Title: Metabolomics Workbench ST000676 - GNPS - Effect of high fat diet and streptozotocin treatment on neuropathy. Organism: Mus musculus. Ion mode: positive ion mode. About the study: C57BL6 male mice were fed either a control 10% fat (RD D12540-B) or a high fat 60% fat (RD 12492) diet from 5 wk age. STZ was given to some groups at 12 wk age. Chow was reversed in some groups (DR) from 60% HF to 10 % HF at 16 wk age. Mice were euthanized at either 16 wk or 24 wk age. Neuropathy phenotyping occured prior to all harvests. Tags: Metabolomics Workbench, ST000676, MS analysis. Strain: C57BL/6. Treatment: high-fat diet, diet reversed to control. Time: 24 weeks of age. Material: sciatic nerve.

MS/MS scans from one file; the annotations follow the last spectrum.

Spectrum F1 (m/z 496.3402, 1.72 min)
{"peak_list": [[86.0972,12],[104.1072,64,"C5H14NO+"],[124.9995,16,"C2H6O4P+"],[166.0619,6],[184.0728,303,"C5H15NO4P+"],[258.1107,9],[313.2750,19,"C19H37O3+"],[419.2588,8],[478.3282,140,"C24H49NO6P+"],[494.7609,12],[496.3389,999,"precursor"]]}
Spectrum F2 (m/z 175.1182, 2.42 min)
{"peak_list": [[60.0577,77],[68.0562,6],[70.0663,382],[71.0482,8,"C4H7O+"],[72.0810,13,"C4H10N+"],[88.0775,8],[112.0874,18,"C5H10N3+"],[114.1028,10,"C5H12N3+"],[116.0691,107],[130.0978,88,"C5H12N3O+"],[157.1064,25],[158.0931,89,"C6H12N3O2+"],[160.1019,8],[175.1187,999,"precursor"]]}
Spectrum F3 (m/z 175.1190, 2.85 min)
{"peak_list": [[60.0570,97],[70.0662,497],[71.0492,7,"C4H7O+"],[72.0825,25],[98.0618,5],[112.0876,32,"C5H10N3+"],[114.9976,9],[116.0701,127,"C5H10NO2+ from *CCCC(N)C(=O)O"],[130.0968,83,"C5H12N3O+"],[140.0781,6],[157.1096,28],[158.0912,104],[175.1177,999,"precursor"]]}
Spectrum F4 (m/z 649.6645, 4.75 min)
{"peak_list": [[270.3155,67,"C18H40N+"],[296.3214,11],[298.3403,32],[312.3269,999,"C20H42NO+"],[312.3573,12],[338.3404,93,"C22H44NO+"],[352.3596,68,"C23H46NO+"],[366.3366,24],[371.2968,12],[371.3485,12],[413.2622,13],[495.2940,14],[519.3247,19],[545.4662,14],[589.3115,35],[596.5493,10],[614.4879,20],[649.6584,350,"precursor"]]}
Spectrum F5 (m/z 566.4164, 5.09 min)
{"peak_list": [[59.0625,23],[88.1154,19],[145.1040,16],[264.2654,11],[278.2376,11],[394.3972,53],[425.4016,999,"C27H53O3+"],[508.5002,60],[525.2880,69],[525.3165,104],[531.4160,15],[549.3647,62],[566.4163,744,"precursor"]]}
Spectrum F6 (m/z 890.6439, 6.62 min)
{"peak_list": [[282.2738,32],[300.2918,26],[548.5505,30],[612.6005,27],[628.6065,23],[630.6205,527,"C42H80NO2+"],[648.6331,999,"C42H82NO3+"],[687.6183,54],[687.6552,29],[705.5862,564],[705.6553,30],[734.5784,27],[761.5703,57,"C46H81O6S+"],[761.6183,14],[762.5944,14],[792.6281,23],[792.6696,47,"C48H90NO7+"],[808.6068,26],[810.5946,37],[810.6805,732,"C48H92NO8+"],[872.6503,15],[890.6401,733,"precursor"]]}
Spectrum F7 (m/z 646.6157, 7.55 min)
{"peak_list": [[250.2557,16],[252.2653,11],[262.2531,172,"C18H32N+"],[264.2691,168,"C18H34N+"],[280.2646,27],[282.2783,35],[598.5910,21],[610.5936,102,"C42H76NO+"],[620.5908,11],[628.6025,999,"C42H78NO2+"],[646.6150,339,"precursor"]]}
Spectrum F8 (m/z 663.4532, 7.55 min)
{"peak_list": [[327.0780,70],[383.1405,129,"C22H24O4P+"],[439.2025,246,"C26H32O4P+"],[493.6885,13],[495.2648,481,"C30H40O4P+"],[549.5717,12],[551.3268,663,"C34H48O4P+"],[605.4534,14],[607.3896,999,"C38H56O4P+"],[661.3389,35],[663.4525,854,"precursor"]]}
Spectrum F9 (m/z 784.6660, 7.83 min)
{"peak_list": [[252.2683,34],[264.2680,201,"C18H34N+"],[282.2792,47,"C18H36NO+"],[340.3581,19],[574.5919,41,"C39H76NO+"],[586.5909,222,"C40H76NO+"],[588.6069,45,"C40H78NO+"],[604.6013,589,"C40H78NO2+"],[622.6139,102,"C40H80NO3+"],[764.2042,11],[766.6536,999,"C46H88NO7+"],[784.6642,250,"precursor"]]}
Spectrum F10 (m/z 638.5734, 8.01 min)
{"peak_list": [[247.2411,11],[265.2523,26],[313.2745,11],[339.2892,999,"C21H39O3+"],[365.3037,12],[603.5341,842,"C39H71O4+"],[621.5457,107,"C39H73O5+"],[638.5720,363,"precursor"]]}
Spectrum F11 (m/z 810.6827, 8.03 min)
{"peak_list": [[250.2515,18],[262.2522,158,"C18H32N+"],[264.2678,103,"C18H34N+"],[280.2633,28],[282.2791,14],[368.3911,11],[418.3390,15],[419.3438,11],[600.6063,36],[612.6078,213,"C42H78NO+"],[614.6198,37],[630.6166,586,"C42H80NO2+"],[648.6272,99,"C42H82NO3+"],[669.6050,10],[792.6691,999,"C48H90NO7+"],[810.6753,481,"precursor"]]}
Spectrum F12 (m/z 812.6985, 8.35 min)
{"peak_list": [[252.2681,48,"C17H34N+"],[264.2673,176,"C18H34N+"],[282.2784,63,"C18H36NO+"],[368.3885,34],[444.3314,16],[602.6228,74,"C41H80NO+"],[614.6214,294,"C42H80NO+"],[616.6379,83,"C42H82NO+"],[632.6313,629,"C42H82NO2+"],[650.6431,156,"C42H84NO3+"],[792.1506,21],[794.6843,999,"C48H92NO7+"],[795.8668,15],[796.3133,18],[796.5305,22],[796.5545,15],[796.9565,55],[810.0967,15],[812.6955,193,"precursor"]]}
Spectrum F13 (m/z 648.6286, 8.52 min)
{"peak_list": [[203.1788,26],[252.2672,39],[262.2535,27],[264.2680,416,"C18H34N+"],[269.2262,47,"C20H29+"],[282.2786,62,"C18H36NO+"],[287.2364,98,"C20H31O+"],[305.2467,10],[361.2721,103],[363.2868,18],[600.6064,24],[612.6035,128,"C42H78NO+"],[613.5536,145],[630.6185,999,"C42H80NO2+"],[631.5670,322],[648.6249,408,"precursor"]]}
Spectrum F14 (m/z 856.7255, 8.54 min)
{"peak_list": [[184.0727,115,"C9H12O4+•"],[292.3019,34],[310.3096,18],[384.3772,18],[397.3757,13],[652.6619,15],[658.6471,136,"C44H84NO2+"],[660.6564,20],[676.6592,660,"C44H86NO3+"],[687.6278,25],[694.6713,999,"C44H88NO4+"],[714.6657,14],[715.6505,102],[761.5083,26],[773.5234,11],[791.5541,16],[796.5422,16],[797.5887,22],[838.7093,370,"C50H96NO8+"],[845.6833,12],[846.7033,11],[853.9357,12]]}
Spectrum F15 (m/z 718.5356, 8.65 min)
{"peak_list": [[184.0748,71,"C12H10NO+"],[185.0747,39],[282.2792,618,"C18H36NO+"],[283.2877,37],[308.2923,180],[310.3112,55,"C20H40NO+"],[311.2593,41,"C19H35O3+"],[313.2737,150,"C19H37O3+"],[339.2893,714,"C21H39O3+"],[419.3564,76],[438.5107,75],[439.5069,97],[440.4994,43],[440.5203,66],[577.5176,273,"C37H69O4+"],[577.5441,98],[603.5377,389],[683.5883,32],[683.6092,130],[700.5242,33,"C39H75NO7P+"],[701.5980,68],[718.5408,999,"precursor"]]}
Spectrum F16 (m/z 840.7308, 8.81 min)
{"peak_list": [[252.2697,12],[264.2689,181,"C18H34N+"],[282.2808,20],[292.2999,11],[630.6569,13],[642.6556,140,"C44H84NO+"],[644.6716,22],[660.6652,444,"C44H86NO2+"],[678.6768,57,"C44H88NO3+"],[822.7178,999,"C50H96NO7+"],[840.7283,442,"precursor"]]}
Spectrum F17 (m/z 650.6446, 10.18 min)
{"peak_list": [[264.2676,321,"C18H34N+"],[282.2791,55,"C18H36NO+"],[284.3004,42],[285.2951,39],[300.3242,33],[341.3562,29],[342.3675,23],[352.3573,21],[370.3633,36],[370.3826,33],[532.5676,20],[532.5903,22],[602.6365,32],[605.6563,19],[614.5919,25],[614.6214,53,"C42H80NO+"],[614.6417,47],[615.6332,28],[632.6332,999,"C42H82NO2+"],[633.6452,51],[648.5651,22],[650.6447,425,"precursor"]]}

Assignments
F1 (496.3402): LPC 16:0, C24H50NO7P, [M+H]+; lysophosphatidylcholine by its class-specific fragments.
F2 (175.1182): C6H14N4O2, seen as [M+H]+. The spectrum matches Arginine, N=C(N)NCCCC(N)C(=O)O (MSI level 2). (Organic acids and derivatives / Carboxylic acids and derivatives)
F3 (175.1190): Arginine, C6H14N4O2, [M+H]+, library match (level 2). SMILES N=C(N)NCCCC(N)C(=O)O. Compound class: Organic acids and derivatives > Carboxylic acids and derivatives.
F4 (649.6645): Ion formula C42H85N2O2+; adduct and structure open. Likely class: Fatty Acyls.
F5 (566.4164): Lipid: LPE 24:0 (C29H60NO7P, [M+H]+). Branching and the place of the chain on the backbone are not determined.
F6 (890.6439): Lipid SHexCer 42:2;O2 (C48H91NO11S, [M+H]+); chains and positions are not fixed. Confidence 0.91.
F7 (646.6157): Likely formula C42H79NO3 ([M+H]+, ion C42H80NO3+). Likely class: Sphingolipids.
F8 (663.4532): Tris(2,4-di-tert-butylphenyl)phosphate, C42H63O4P, [M+H]+, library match (level 2). SMILES CC(C)(C)c1ccc(OP(=O)(Oc2ccc(C(C)(C)C)cc2C(C)(C)C)Oc2ccc(C(C)(C)C)cc2C(C)(C)C)c(C(C)(C)C)c1. Belongs to Organic acids and derivatives / Organic phosphoric acids and derivatives.
F9 (784.6660): Likely formula C46H89NO8 ([M+H]+, ion C46H90NO8+). Likely class: Sphingolipids. Confidence 1.00.
F10 (638.5734): diacylglycerol; DG 18:1_18:1; C39H72O5; [M+NH4]+.
F11 (810.6827): Ion formula C48H92NO8+; adduct and structure open. Likely class: Sphingolipids. Confidence 1.00.
F12 (812.6985): Ion formula C48H94NO8+; adduct and structure open. Likely class: Sphingolipids.
F13 (648.6286): Fragments are those of a ceramide. Mass fits Cer 18:1;O2/24:1, C42H81NO3, as [M+H]+.
F14 (856.7255): Lipid HexCer 44:0;O4 (C50H99NO10, [M+H-H2O]+); chains and positions are not fixed.
F15 (718.5356): Ion formula C39H77NO8P+; adduct and structure open. Likely class: Glycerophospholipids.
F16 (840.7308): Likely formula C50H97NO8 ([M+H]+, ion C50H98NO8+). Likely class: Sphingolipids. Confidence 0.99.
F17 (650.6446): ceramide; Cer 18:1;O2/24:0; C42H83NO3; [M+H]+.
